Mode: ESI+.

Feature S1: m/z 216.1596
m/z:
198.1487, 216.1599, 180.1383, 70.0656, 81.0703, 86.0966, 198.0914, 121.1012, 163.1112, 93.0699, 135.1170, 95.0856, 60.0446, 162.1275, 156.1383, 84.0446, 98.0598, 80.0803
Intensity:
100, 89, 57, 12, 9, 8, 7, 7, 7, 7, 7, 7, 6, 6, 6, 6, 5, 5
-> Ion C11H22NO3+, likely [M+H]+ of C11H21NO3; structure open. Estimated probability 0.90. Observed at 2.1 min.
Annotated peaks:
m/z 60.0446 C2H6NO+
m/z 70.0656 C4H8N+
m/z 81.0703 C6H9+
m/z 84.0446 C4H6NO+
m/z 86.0966 C5H12N+
m/z 93.0699 C7H9+
m/z 95.0856 C7H11+
m/z 98.0598 C5H8NO+
m/z 121.1012 C9H13+ (loss of C2H9NO3)
m/z 135.1170 C10H15+ (loss of CH7NO3)
m/z 156.1383 C9H18NO+ (loss of C2H4O2)
m/z 162.1275 C11H16N+ (loss of 3 H2O)
m/z 163.1112 C11H15O+ (loss of 2 H2O + NH3)
m/z 180.1383 C11H18NO+ (loss of 2 H2O)
m/z 198.1487 C11H20NO2+ (loss of H2O)
m/z 216.1599 C11H22NO3+ (precursor)

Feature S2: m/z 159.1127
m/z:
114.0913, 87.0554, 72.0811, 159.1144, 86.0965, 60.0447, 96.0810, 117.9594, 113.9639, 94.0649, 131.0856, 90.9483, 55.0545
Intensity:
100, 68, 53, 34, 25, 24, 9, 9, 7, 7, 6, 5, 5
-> Ion C7H15N2O2+, likely [M+H]+ of C7H14N2O2; structure open. Class: Carboxylic acids and derivatives. Estimated probability 0.73. Observed at 2.1 min.
Annotated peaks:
m/z 55.0545 C4H7+
m/z 60.0447 C2H6NO+ (loss of C5H9NO)
m/z 72.0811 C4H10N+ (loss of C3H5NO2)
m/z 86.0965 C5H12N+ (loss of C2H3NO2)
m/z 87.0554 C3H7N2O+ (loss of C4H8O)
m/z 94.0649 C6H8N+ (loss of CH7NO2)
m/z 96.0810 C6H10N+ (loss of CH5NO2)
m/z 114.0913 C6H12NO+ (loss of CH3NO)
m/z 159.1144 C7H15N2O2+ (precursor)

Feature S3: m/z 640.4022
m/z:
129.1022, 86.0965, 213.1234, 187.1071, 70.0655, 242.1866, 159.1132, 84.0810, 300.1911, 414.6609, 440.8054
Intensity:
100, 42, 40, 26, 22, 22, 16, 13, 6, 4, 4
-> Ion C30H54N7O8+, likely [M+H]+ of C30H53N7O8; structure open. Class: Polypeptides. Estimated probability 0.99. Observed at 2.4 min.
Annotated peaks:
m/z 70.0655 C4H8N+
m/z 84.0810 C5H10N+
m/z 86.0965 C5H12N+
m/z 129.1022 C6H13N2O+
m/z 159.1132 C7H15N2O2+
m/z 187.1071 C8H15N2O3+
m/z 213.1234 C10H17N2O3+
m/z 242.1866 C12H24N3O2+
m/z 300.1911 C14H26N3O4+
Chance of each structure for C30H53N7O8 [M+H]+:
CCC(C)C(NC(=O)C(NC(=O)C(N)CO)C(C)C)C(=O)NC(CCCCN)C(=O)N1CCCC1C(=O)N1CCCC1C(=O)O (in silico) (0.14)
none of these (0.86)

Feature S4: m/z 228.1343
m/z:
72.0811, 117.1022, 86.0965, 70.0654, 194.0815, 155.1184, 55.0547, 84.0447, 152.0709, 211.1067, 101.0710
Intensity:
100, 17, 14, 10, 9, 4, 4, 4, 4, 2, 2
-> Ion formula probably C10H18N3O3+. Estimated probability 0.83. Observed at 2.5 min.
Annotated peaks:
m/z 55.0547 C4H7+
m/z 70.0654 C4H8N+
m/z 72.0811 C4H10N+
m/z 86.0965 C5H12N+
m/z 117.1022 C5H13N2O+
m/z 155.1184 C8H15N2O+ (loss of C2H3NO2)

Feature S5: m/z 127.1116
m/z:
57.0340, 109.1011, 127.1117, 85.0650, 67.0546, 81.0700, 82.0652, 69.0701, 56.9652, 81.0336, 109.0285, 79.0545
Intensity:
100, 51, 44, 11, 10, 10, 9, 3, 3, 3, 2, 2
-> Ion C8H15O+, likely [M+H]+ of C8H14O; structure open. Class: Organooxygen compounds. Estimated probability 0.86. Observed at 2.6 min.
Annotated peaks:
m/z 57.0340 C3H5O+ (loss of C5H10)
m/z 67.0546 C5H7+ (loss of C3H8O)
m/z 81.0700 C6H9+ (loss of C2H6O)
m/z 85.0650 C5H9O+ (loss of C3H6)
m/z 109.1011 C8H13+ (loss of H2O)
m/z 127.1117 C8H15O+ (precursor)
Chance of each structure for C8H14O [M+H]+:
octenal, CCCCCC=CC=O (0.48)
oct-6-en-3-one, CC=CCCC(=O)CC (0.07)
5-methylhept-2-enal, CCC(C)CC=CC=O (0.03)
none of these (0.42)

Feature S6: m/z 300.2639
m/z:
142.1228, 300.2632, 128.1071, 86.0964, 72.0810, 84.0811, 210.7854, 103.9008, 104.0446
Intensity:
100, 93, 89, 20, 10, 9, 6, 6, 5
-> Composition C16H34N3O2+; not identified further. Estimated probability 0.92. Observed at 2.6 min.
Annotated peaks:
m/z 72.0810 C4H10N+
m/z 84.0811 C5H10N+
m/z 86.0964 C5H12N+
m/z 128.1071 C7H14NO+
m/z 142.1228 C8H16NO+
m/z 300.2632 C16H34N3O2+ (precursor)

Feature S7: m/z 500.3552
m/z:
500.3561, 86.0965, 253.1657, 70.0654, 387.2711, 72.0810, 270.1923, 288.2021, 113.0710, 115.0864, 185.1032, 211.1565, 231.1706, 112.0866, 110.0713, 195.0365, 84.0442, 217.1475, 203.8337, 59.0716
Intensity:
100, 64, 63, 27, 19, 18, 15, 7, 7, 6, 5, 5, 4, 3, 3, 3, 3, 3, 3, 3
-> Ion C23H46N7O5+, likely [M+H]+ of C23H45N7O5; structure open. Estimated probability 0.93. Observed at 2.6 min.
Annotated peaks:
m/z 70.0654 C4H8N+
m/z 72.0810 C4H10N+
m/z 84.0442 C4H6NO+
m/z 86.0965 C5H12N+
m/z 110.0713 C5H8N3+
m/z 112.0866 C5H10N3+
m/z 113.0710 C5H9N2O+
m/z 115.0864 C5H11N2O+
m/z 185.1032 C7H13N4O2+
m/z 231.1706 C11H23N2O3+
m/z 253.1657 C12H21N4O2+
m/z 270.1923 C12H24N5O2+
m/z 288.2021 C12H26N5O3+
m/z 387.2711 C17H35N6O4+
m/z 500.3561 C23H46N7O5+ (precursor)

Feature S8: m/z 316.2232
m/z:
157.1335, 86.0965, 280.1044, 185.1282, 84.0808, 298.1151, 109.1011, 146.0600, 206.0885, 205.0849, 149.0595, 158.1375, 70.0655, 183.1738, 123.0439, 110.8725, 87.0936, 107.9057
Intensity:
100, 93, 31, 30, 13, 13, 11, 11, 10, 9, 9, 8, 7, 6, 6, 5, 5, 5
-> Ion C15H30N3O4+, likely [M+H]+ of C15H29N3O4; structure open. Estimated probability 0.96. Observed at 2.7 min.
Annotated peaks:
m/z 70.0655 C4H8N+
m/z 84.0808 C5H10N+
m/z 86.0965 C5H12N+
m/z 109.1011 C8H13+
m/z 123.0439 C7H7O2+
m/z 146.0600 C9H8NO+
m/z 149.0595 C9H9O2+
m/z 157.1335 C8H17N2O+
m/z 183.1738 C12H23O+
m/z 185.1282 C9H17N2O2+

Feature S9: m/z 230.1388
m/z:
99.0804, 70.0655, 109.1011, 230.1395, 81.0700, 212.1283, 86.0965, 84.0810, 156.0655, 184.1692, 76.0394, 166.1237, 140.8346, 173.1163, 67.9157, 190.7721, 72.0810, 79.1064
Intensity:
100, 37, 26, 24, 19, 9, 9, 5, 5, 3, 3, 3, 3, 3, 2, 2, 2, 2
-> Composition C11H20NO4+; not identified further. Estimated probability 1.00. Observed at 2.7 min.
Annotated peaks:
m/z 70.0655 C4H8N+
m/z 81.0700 C6H9+
m/z 84.0810 C5H10N+
m/z 86.0965 C5H12N+
m/z 99.0804 C6H11O+
m/z 109.1011 C8H13+
m/z 156.0655 C7H10NO3+ (loss of C4H10O)
m/z 212.1283 C11H18NO3+ (loss of H2O)
m/z 230.1395 C11H20NO4+ (precursor)

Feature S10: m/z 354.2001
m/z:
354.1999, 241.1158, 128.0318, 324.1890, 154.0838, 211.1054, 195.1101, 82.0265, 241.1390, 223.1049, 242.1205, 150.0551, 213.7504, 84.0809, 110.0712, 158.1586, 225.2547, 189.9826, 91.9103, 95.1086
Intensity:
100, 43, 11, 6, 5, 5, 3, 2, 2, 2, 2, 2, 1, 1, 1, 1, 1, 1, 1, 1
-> Ion C15H29N3NaO5+, likely [M+Na]+ of C15H29N3O5; structure open. Estimated probability 0.97. Observed at 2.7 min.
Annotated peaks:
m/z 82.0265 C2H5NNaO+
m/z 128.0318 C3H7NNaO3+
m/z 154.0838 C6H13NNaO2+
m/z 195.1101 C8H16N2NaO2+
m/z 211.1054 C8H16N2NaO3+
m/z 223.1049 C9H16N2NaO3+
m/z 241.1158 C9H18N2NaO4+
m/z 324.1890 C14H27N3NaO4+ (loss of CH2O)
m/z 354.1999 C15H29N3NaO5+ (precursor)

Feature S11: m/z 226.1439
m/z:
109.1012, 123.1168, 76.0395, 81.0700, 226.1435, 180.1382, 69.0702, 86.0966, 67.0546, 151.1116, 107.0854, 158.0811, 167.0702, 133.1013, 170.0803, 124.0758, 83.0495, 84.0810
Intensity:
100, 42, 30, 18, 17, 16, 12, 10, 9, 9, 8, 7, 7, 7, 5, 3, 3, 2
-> Composition C12H20NO3+; not identified further. Estimated probability 1.00. Observed at 2.8 min.
Annotated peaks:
m/z 67.0546 C5H7+
m/z 69.0702 C5H9+
m/z 76.0395 C2H6NO2+
m/z 81.0700 C6H9+
m/z 86.0966 C5H12N+
m/z 107.0854 C8H11+
m/z 109.1012 C8H13+
m/z 123.1168 C9H15+
m/z 133.1013 C10H13+ (loss of C2H7NO3)
m/z 151.1116 C10H15O+ (loss of C2H5NO2)
m/z 158.0811 C7H12NO3+ (loss of C5H8)
m/z 167.0702 C9H11O3+ (loss of C3H9N)
m/z 170.0803 C8H12NO3+ (loss of C4H8)
m/z 180.1382 C11H18NO+ (loss of CH2O2)
m/z 226.1435 C12H20NO3+ (precursor)

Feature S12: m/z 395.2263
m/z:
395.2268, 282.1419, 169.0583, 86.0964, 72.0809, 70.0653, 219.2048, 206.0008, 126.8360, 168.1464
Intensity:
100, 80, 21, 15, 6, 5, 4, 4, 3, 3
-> Ion C17H32N4NaO5+, likely [M+Na]+ of C17H32N4O5; structure open. Estimated probability 0.98. Observed at 2.8 min.
Annotated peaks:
m/z 70.0653 C4H8N+
m/z 72.0809 C4H10N+
m/z 86.0964 C5H12N+
m/z 169.0583 C5H10N2NaO3+
m/z 282.1419 C11H21N3NaO4+
m/z 395.2268 C17H32N4NaO5+ (precursor)

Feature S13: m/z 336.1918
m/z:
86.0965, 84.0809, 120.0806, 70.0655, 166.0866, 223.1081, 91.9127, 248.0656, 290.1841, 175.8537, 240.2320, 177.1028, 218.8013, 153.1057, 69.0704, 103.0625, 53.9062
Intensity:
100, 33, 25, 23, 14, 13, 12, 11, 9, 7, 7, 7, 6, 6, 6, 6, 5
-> Ion C17H26N3O4+, likely [M+H]+ of C17H25N3O4; structure open. Estimated probability 0.90. Observed at 2.8 min.
Annotated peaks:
m/z 69.0704 C5H9+
m/z 70.0655 C4H8N+
m/z 84.0809 C5H10N+
m/z 86.0965 C5H12N+
m/z 120.0806 C8H10N+
m/z 166.0866 C9H12NO2+
m/z 177.1028 C10H13N2O+
m/z 223.1081 C11H15N2O3+
Chance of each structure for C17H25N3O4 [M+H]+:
Leu-Gly-Phe, CC(C)CC(N)C(=O)NCC(=O)NC(Cc1ccccc1)C(=O)O (0.13)
Ile-Gly-Phe, CCC(C)C(N)C(=O)NCC(=O)NC(Cc1ccccc1)C(=O)O (0.06)
Gly-Leu-Phe, CC(C)CC(NC(=O)CN)C(=O)NC(Cc1ccccc1)C(=O)O (0.05)
none of these (0.76)

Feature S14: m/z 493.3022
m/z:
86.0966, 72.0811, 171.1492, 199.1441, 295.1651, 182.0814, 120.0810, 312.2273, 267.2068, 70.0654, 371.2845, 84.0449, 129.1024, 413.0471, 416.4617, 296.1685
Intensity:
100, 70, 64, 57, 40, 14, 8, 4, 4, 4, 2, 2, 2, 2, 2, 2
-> Ion C25H41N4O6+, likely [M+H]+ of C25H40N4O6; structure open. Class: Polypeptides. Estimated probability 0.99. Observed at 2.9 min.
Annotated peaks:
m/z 72.0811 C4H10N+
m/z 86.0966 C5H12N+
m/z 120.0810 C8H10N+
m/z 171.1492 C9H19N2O+
m/z 182.0814 C9H12NO3+
m/z 199.1441 C10H19N2O2+
m/z 295.1651 C15H23N2O4+
m/z 312.2273 C16H30N3O3+
Chance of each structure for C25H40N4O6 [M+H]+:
CCC(C)C(NC(=O)C(NC(=O)C(N)C(C)C)C(C)C)C(=O)NC(Cc1ccc(O)cc1)C(=O)O (in silico) (0.13)
CC(C)CC(NC(=O)C(NC(=O)C(N)C(C)C)C(C)C)C(=O)NC(Cc1ccc(O)cc1)C(=O)O (in silico) (0.04)
none of these (0.83)

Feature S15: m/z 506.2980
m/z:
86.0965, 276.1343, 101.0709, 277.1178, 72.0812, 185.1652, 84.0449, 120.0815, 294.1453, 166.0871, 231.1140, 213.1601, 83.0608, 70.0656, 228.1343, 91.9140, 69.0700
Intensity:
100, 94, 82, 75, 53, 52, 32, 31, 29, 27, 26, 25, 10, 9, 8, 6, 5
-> Ion C25H40N5O6+, likely [M+H]+ of C25H39N5O6; structure open. Class: Polypeptides. Estimated probability 0.99. Observed at 3.0 min.
Annotated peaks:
m/z 69.0700 C5H9+
m/z 70.0656 C4H8N+
m/z 72.0812 C4H10N+
m/z 83.0608 C4H7N2+
m/z 84.0449 C4H6NO+
m/z 86.0965 C5H12N+
m/z 101.0709 C4H9N2O+
m/z 120.0815 C8H10N+
m/z 166.0871 C9H12NO2+
m/z 185.1652 C10H21N2O+
m/z 213.1601 C11H21N2O2+
m/z 228.1343 C10H18N3O3+
m/z 276.1343 C14H18N3O3+
m/z 277.1178 C14H17N2O4+
m/z 294.1453 C14H20N3O4+
Chance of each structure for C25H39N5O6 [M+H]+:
CCC(C)C(N)C(=O)NC(C(=O)NC(CCC(N)=O)C(=O)NC(Cc1ccccc1)C(=O)O)C(C)C (in silico) (0.20)
none of these (0.80)

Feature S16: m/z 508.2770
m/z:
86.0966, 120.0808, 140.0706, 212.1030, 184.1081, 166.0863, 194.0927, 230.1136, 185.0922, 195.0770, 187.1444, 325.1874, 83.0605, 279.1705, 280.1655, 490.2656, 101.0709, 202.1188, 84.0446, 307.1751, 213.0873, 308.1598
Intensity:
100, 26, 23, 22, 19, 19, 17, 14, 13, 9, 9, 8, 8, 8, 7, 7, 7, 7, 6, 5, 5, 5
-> Ion C24H38N5O7+, likely [M+H]+ of C24H37N5O7; structure open. Estimated probability 0.99. Observed at 3.0 min.
Annotated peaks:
m/z 83.0605 C4H7N2+
m/z 84.0446 C4H6NO+
m/z 86.0966 C5H12N+
m/z 101.0709 C4H9N2O+
m/z 120.0808 C8H10N+
m/z 140.0706 C7H10NO2+
m/z 166.0863 C9H12NO2+
m/z 184.1081 C8H14N3O2+
m/z 185.0922 C8H13N2O3+
m/z 187.1444 C9H19N2O2+
m/z 194.0927 C9H12N3O2+
m/z 195.0770 C9H11N2O3+
m/z 202.1188 C8H16N3O3+
m/z 212.1030 C9H14N3O3+
m/z 213.0873 C9H13N2O4+
m/z 230.1136 C9H16N3O4+
m/z 279.1705 C15H23N2O3+
m/z 280.1655 C14H22N3O3+
m/z 307.1751 C14H27O7+
m/z 308.1598 C15H22N3O4+
m/z 325.1874 C15H25N4O4+
m/z 490.2656 C24H36N5O6+ (loss of H2O)
Chance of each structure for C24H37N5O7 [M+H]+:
CC(C)CC(NC(=O)C(NC(=O)C(N)CCC(N)=O)C(C)O)C(=O)NC(Cc1ccccc1)C(=O)O (in silico) (0.18)
none of these (0.82)

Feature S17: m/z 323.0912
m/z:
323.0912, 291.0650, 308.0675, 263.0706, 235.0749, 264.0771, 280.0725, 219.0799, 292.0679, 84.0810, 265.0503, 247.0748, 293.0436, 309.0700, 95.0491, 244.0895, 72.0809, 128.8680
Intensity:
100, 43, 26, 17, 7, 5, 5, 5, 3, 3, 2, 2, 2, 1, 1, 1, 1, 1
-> Composition C19H15O5+; not identified further. Estimated probability 1.00. Observed at 3.1 min.
Annotated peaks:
m/z 219.0799 C16H11O+
m/z 235.0749 C16H11O2+ (loss of C3H4O3)
m/z 247.0748 C17H11O2+ (loss of C2H4O3)
m/z 263.0706 C17H11O3+ (loss of C2H4O2)
m/z 264.0771 C17H12O3+•
m/z 265.0503 C16H9O4+ (loss of C3H6O)
m/z 280.0725 C17H12O4+•
m/z 291.0650 C18H11O4+ (loss of CH4O)
m/z 293.0436 C17H9O5+ (loss of C2H6)
m/z 308.0675 C18H12O5+•
m/z 323.0912 C19H15O5+ (precursor)

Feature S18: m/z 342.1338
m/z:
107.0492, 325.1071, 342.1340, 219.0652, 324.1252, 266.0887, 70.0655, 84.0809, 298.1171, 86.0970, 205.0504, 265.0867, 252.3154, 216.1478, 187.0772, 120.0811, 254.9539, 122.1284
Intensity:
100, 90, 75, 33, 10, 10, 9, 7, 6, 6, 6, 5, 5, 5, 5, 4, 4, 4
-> Composition C19H20NO5+; not identified further. Estimated probability 0.93. Observed at 3.2 min.
Annotated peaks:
m/z 70.0655 C4H8N+
m/z 84.0809 C5H10N+
m/z 86.0970 C5H12N+
m/z 107.0492 C7H7O+
m/z 120.0811 C8H10N+
m/z 205.0504 C11H9O4+
m/z 219.0652 C12H11O4+
m/z 265.0867 C17H13O3+ (loss of C2H7NO2)
m/z 325.1071 C19H17O5+ (loss of NH3)
m/z 342.1340 C19H20NO5+ (precursor)

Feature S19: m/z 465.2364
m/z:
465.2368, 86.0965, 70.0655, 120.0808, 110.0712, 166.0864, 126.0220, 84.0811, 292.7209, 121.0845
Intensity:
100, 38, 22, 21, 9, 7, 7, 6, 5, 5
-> Ion C22H33N4O7+, likely [M+H]+ of C22H32N4O7; structure open. Estimated probability 0.94. Observed at 3.3 min.
Annotated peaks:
m/z 70.0655 C4H8N+
m/z 84.0811 C5H10N+
m/z 86.0965 C5H12N+
m/z 110.0712 C5H8N3+
m/z 120.0808 C8H10N+
m/z 166.0864 C9H12NO2+
m/z 465.2368 C22H33N4O7+ (precursor)

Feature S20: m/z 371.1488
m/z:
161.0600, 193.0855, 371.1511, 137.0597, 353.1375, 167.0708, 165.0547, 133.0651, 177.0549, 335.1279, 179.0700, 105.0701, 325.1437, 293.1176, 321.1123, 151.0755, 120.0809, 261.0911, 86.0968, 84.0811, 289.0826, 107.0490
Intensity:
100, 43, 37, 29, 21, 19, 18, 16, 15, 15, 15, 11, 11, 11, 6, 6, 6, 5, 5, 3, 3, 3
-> Composition C21H23O6+; not identified further. Estimated probability 0.98. Observed at 3.3 min.
Annotated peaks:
m/z 105.0701 C8H9+
m/z 133.0651 C9H9O+
m/z 137.0597 C8H9O2+
m/z 151.0755 C9H11O2+
m/z 161.0600 C10H9O2+
m/z 165.0547 C9H9O3+
m/z 167.0708 C9H11O3+
m/z 177.0549 C10H9O3+
m/z 179.0700 C10H11O3+
m/z 193.0855 C11H13O3+
m/z 261.0911 C18H13O2+
m/z 293.1176 C19H17O3+ (loss of C2H6O3)
m/z 321.1123 C20H17O4+ (loss of CH6O2)
m/z 325.1437 C20H21O4+ (loss of CH2O2)
m/z 335.1279 C21H19O4+ (loss of 2 H2O)
m/z 353.1375 C21H21O5+ (loss of H2O)
m/z 371.1511 C21H23O6+ (precursor)

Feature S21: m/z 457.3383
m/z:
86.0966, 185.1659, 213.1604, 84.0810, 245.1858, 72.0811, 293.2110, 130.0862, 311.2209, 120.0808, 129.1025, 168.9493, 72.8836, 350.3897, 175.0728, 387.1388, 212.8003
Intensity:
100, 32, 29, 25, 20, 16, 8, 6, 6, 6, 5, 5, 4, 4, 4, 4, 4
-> Ion C23H45N4O5+, likely [M+H]+ of C23H44N4O5; structure open. Estimated probability 0.97. Observed at 3.4 min.
Annotated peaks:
m/z 72.0811 C4H10N+
m/z 84.0810 C5H10N+
m/z 86.0966 C5H12N+
m/z 120.0808 C8H10N+
m/z 129.1025 C6H13N2O+
m/z 130.0862 C6H12NO2+
m/z 185.1659 C10H21N2O+
m/z 213.1604 C11H21N2O2+
m/z 245.1858 C12H25N2O3+
m/z 293.2110 C18H29O3+
m/z 311.2209 C18H31O4+

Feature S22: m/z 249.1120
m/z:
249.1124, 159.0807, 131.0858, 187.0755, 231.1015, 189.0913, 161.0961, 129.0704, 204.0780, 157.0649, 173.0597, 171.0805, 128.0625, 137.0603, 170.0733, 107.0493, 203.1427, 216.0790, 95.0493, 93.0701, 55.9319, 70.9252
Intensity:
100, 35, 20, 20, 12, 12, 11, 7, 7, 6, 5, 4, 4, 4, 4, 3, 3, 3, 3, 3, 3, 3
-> Composition C14H17O4+; not identified further. Estimated probability 1.00. Observed at 3.5 min.
Annotated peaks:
m/z 93.0701 C7H9+
m/z 95.0493 C6H7O+
m/z 107.0493 C7H7O+
m/z 128.0625 C10H8+•
m/z 129.0704 C10H9+
m/z 131.0858 C10H11+
m/z 137.0603 C8H9O2+
m/z 157.0649 C11H9O+ (loss of C3H8O3)
m/z 159.0807 C11H11O+ (loss of C3H6O3)
m/z 161.0961 C11H13O+ (loss of C3H4O3)
m/z 170.0733 C12H10O+•
m/z 171.0805 C12H11O+ (loss of C2H6O3)
m/z 173.0597 C11H9O2+ (loss of C3H8O2)
m/z 187.0755 C12H11O2+ (loss of C2H6O2)
m/z 189.0913 C12H13O2+ (loss of C2H4O2)
m/z 204.0780 C12H12O3+•
m/z 231.1015 C14H15O3+ (loss of H2O)
m/z 249.1124 C14H17O4+ (precursor)

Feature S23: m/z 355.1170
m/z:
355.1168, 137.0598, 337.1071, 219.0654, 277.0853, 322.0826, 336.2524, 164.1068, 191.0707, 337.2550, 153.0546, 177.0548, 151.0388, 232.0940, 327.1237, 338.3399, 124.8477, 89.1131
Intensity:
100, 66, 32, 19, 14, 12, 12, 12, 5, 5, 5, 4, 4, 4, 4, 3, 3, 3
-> Ion formula probably C20H19O6+. Estimated probability 0.85. Observed at 3.5 min.
Annotated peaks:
m/z 137.0598 C8H9O2+
m/z 151.0388 C8H7O3+
m/z 153.0546 C8H9O3+
m/z 177.0548 C10H9O3+
m/z 191.0707 C11H11O3+
m/z 219.0654 C12H11O4+
m/z 277.0853 C18H13O3+ (loss of C2H6O3)
m/z 322.0826 C19H14O5+•
m/z 327.1237 C19H19O5+ (loss of CO)
m/z 337.1071 C20H17O5+ (loss of H2O)
m/z 355.1168 C20H19O6+ (precursor)

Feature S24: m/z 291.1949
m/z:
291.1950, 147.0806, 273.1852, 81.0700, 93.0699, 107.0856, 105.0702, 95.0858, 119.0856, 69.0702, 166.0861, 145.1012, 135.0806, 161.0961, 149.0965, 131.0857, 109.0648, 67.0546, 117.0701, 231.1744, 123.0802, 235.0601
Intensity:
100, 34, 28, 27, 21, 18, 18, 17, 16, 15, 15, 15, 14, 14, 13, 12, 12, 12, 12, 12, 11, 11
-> Level 3: related to FA 18:4;O, with -H2 (-2.0157 Da). 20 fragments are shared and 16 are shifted. So [M+H]+ of C18H26O3. Reads as two fewer hydrogens (one more ring or double bond). Treat the relationship as a lead only. Observed at 3.6 min.
Annotated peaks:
m/z 67.0546 C5H7+
m/z 69.0702 C5H9+
m/z 81.0700 C6H9+
m/z 93.0699 C7H9+
m/z 95.0858 C7H11+
m/z 105.0702 C8H9+
m/z 107.0856 C8H11+
m/z 109.0648 C7H9O+
m/z 117.0701 C9H9+
m/z 119.0856 C9H11+
m/z 123.0802 C8H11O+
m/z 131.0857 C10H11+
m/z 135.0806 C9H11O+
m/z 145.1012 C11H13+
m/z 147.0806 C10H11O+
m/z 149.0965 C10H13O+
m/z 161.0961 C11H13O+
m/z 273.1852 C18H25O2+ (loss of H2O)
m/z 291.1950 C18H27O3+ (precursor)

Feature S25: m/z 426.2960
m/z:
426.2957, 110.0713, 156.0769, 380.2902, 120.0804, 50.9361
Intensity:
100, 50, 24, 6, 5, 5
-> Ion C22H40N3O5+, likely [M+H]+ of C22H39N3O5; structure open. Estimated probability 0.86. Observed at 3.8 min.
Annotated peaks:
m/z 110.0713 C5H8N3+
m/z 120.0804 C8H10N+
m/z 156.0769 C6H10N3O2+
m/z 380.2902 C21H38N3O3+ (loss of CH2O2)
m/z 426.2957 C22H40N3O5+ (precursor)
Chance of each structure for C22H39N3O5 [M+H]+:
O=C(CCCCCCCCC(O)CCCCCCO)NC(Cc1cnc[nH]1)C(=O)O (in silico) (0.11)
O=C(CC(O)CCCCCCCCCCCCCO)NC(Cc1c[nH]cn1)C(=O)O (in silico) (0.06)
none of these (0.83)

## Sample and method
Sample origin: Mus musculus
Instrument: Q Exactive
Latitude and longitude as deposited: 40.10 N, 107.25 W
Setting: chronic disruption of rhythms
Social defeat: SHC
Material: feces
Method: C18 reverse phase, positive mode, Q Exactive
Strain: C57BL/6N
Time: day -1
Treatment: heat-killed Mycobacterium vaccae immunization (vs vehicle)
Study: ONR Primary - Stool
